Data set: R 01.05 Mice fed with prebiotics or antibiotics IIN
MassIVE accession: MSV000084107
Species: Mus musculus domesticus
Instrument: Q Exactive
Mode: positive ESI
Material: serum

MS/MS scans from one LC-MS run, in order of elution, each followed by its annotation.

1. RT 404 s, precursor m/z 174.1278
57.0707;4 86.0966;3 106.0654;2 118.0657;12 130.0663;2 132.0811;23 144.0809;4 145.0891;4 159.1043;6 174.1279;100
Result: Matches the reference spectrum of 2,2,4-Trimethyl-1,2-dihydroquinoline. Formula C12H15N, ion [M+H]+, structure CC1=CC(C)(C)Nc2ccccc21.
Peaks: 174.1279 = C12H16N+ precursor; 159.1043 = C11H13N+•; 145.0891 = C10H11N+•; 144.0809 = C10H10N+ (loss of C2H6); 132.0811 = C9H10N+ (loss of C3H6); 118.0657 = C8H8N+ (loss of C4H8)

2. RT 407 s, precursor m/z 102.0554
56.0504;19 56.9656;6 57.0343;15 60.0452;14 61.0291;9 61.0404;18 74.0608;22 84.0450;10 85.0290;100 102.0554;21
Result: Ion formula C4H8NO2+; adduct and structure open.
Peaks: 102.0554 = C4H8NO2+ precursor; 85.0290 = C4H5O2+ (loss of NH3); 84.0450 = C4H6NO+ (loss of H2O); 74.0608 = C3H8NO+ (loss of CO); 61.0291 = C2H5O2+ (loss of C2H3N); 60.0452 = C2H6NO+ (loss of C2H2O); 57.0343 = C3H5O+ (loss of CH3NO); 56.0504 = C3H6N+ (loss of CH2O2)

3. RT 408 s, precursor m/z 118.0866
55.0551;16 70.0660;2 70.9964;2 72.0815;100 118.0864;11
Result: Ion formula C5H12NO2+; adduct and structure open.
Peaks: 118.0864 = C5H12NO2+ precursor; 72.0815 = C4H10N+ (loss of CH2O2); 55.0551 = C4H7+ (loss of CH5NO2)

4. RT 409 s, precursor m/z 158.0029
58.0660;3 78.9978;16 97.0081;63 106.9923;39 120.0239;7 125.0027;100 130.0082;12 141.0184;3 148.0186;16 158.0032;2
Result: Unknown.

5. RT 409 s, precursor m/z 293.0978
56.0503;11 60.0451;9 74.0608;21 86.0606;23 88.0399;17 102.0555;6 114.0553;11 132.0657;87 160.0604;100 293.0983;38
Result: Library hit: EDTA; C10H16N2O8; [M+H]+; O=C(O)CN(CCN(CC(=O)O)CC(=O)O)CC(=O)O. Class: Organic acids and derivatives / Carboxylic acids and derivatives.
Peaks: 293.0983 = C10H17N2O8+ precursor; 160.0604 = C6H10NO4+; 132.0657 = C5H10NO3+; 114.0553 = C5H8NO2+; 102.0555 = C4H8NO2+; 88.0399 = C3H6NO2+; 86.0606 = C4H8NO+; 74.0608 = C3H8NO+; 60.0451 = C2H6NO+; 56.0503 = C3H6N+
